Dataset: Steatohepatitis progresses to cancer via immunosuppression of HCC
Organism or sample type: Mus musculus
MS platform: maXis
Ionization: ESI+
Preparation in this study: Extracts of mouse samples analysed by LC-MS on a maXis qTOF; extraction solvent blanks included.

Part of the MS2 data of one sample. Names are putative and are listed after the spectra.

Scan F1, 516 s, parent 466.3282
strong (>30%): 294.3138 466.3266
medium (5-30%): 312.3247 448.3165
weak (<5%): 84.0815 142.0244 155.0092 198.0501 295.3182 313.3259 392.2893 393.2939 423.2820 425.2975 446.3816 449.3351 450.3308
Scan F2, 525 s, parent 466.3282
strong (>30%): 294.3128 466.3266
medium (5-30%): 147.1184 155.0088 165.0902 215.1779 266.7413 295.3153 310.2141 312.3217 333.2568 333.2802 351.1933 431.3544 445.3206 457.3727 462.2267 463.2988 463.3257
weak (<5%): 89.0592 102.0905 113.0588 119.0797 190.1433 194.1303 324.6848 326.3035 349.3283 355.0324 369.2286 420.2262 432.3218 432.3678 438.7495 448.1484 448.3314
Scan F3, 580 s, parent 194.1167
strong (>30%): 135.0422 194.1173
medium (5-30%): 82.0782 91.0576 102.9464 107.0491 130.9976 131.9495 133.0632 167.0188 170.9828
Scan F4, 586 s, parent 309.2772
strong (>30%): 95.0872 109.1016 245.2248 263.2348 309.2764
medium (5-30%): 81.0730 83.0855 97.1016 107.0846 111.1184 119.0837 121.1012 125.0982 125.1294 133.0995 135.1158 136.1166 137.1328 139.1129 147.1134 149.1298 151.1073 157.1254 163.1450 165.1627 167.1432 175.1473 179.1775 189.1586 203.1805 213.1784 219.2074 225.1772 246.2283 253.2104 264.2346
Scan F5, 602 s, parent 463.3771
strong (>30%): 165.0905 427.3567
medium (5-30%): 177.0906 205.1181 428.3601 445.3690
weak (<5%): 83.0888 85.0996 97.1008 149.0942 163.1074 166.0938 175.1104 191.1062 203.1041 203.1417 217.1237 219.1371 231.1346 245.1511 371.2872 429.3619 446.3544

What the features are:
F1 (466.3282): Composition C23H49NO6P+; not identified further. Class: Glycerophospholipids. (p = 1.00).
Peak assignments: 155.0092 = C3H8O5P+ | 198.0501 = C5H13NO5P+ | 294.3138 = C20H40N+ (C3H9O6P lost) | 312.3247 = C20H42NO+ (C3H7O5P lost) | 392.2893 = C20H43NO4P+ (C3H6O2 lost) | 423.2820 = C21H44O6P+ (C2H5N lost) | 425.2975 = C21H46O6P+ (C2H3N lost) | 448.3165 = C23H47NO5P+ (H2O lost) | 466.3266 = C23H49NO6P+ (precursor)
F2 (466.3282): Composition C23H49NO6P+; not identified further. Class: Glycerophospholipids. (p = 0.98).
Peak assignments: 102.0905 = C5H12NO+ | 113.0588 = C6H9O2+ | 155.0088 = C3H8O5P+ | 165.0902 = C10H13O2+ | 190.1433 = C9H20NO3+ | 215.1779 = C16H23+ | 294.3128 = C20H40N+ (C3H9O6P lost) | 310.2141 = C14H33NO4P+ (C9H16O2 lost) | 326.3035 = C20H40NO2+ (C3H9O4P lost) | 351.1933 = C16H32O6P+ (C7H17N lost) | 466.3266 = C23H49NO6P+ (precursor)
F3 (194.1167): Composition C11H16NO2+; not identified further. (p = 0.99).
Peak assignments: 107.0491 = C7H7O+ (C4H9NO lost) | 133.0632 = C9H9O+ (C2H7NO lost) | 135.0422 = C8H7O2+ (C3H9N lost) | 194.1173 = C11H16NO2+ (precursor)
F4 (309.2772): C20H37O2+; most likely C20H36O2 as [M+H]+. No structure assigned. Class: Fatty Acyls.
Peak assignments: 83.0855 = C6H11+ | 97.1016 = C7H13+ | 107.0846 = C8H11+ | 109.1016 = C8H13+ | 119.0837 = C9H11+ (C11H26O2 lost) | 121.1012 = C9H13+ (C11H24O2 lost) | 133.0995 = C10H13+ (C10H24O2 lost) | 135.1158 = C10H15+ (C10H22O2 lost) | 137.1328 = C10H17+ (C10H20O2 lost) | 165.1627 = C12H21+ (C8H16O2 lost) | 167.1432 = C11H19O+ (C9H18O lost) | 179.1775 = C13H23+ (C7H14O2 lost) | 245.2248 = C18H29+ (C2H8O2 lost) | 263.2348 = C18H31O+ (C2H6O lost) | 309.2764 = C20H37O2+ (precursor)
F5 (463.3771): Composition C29H51O4+; not identified further. Class: Prenol lipids. (p = 1.00).
Peak assignments: 149.0942 = C10H13O+ | 165.0905 = C10H13O2+ | 177.0906 = C11H13O2+ | 203.1041 = C13H15O2+ | 427.3567 = C29H47O2+ (2 H2O lost)
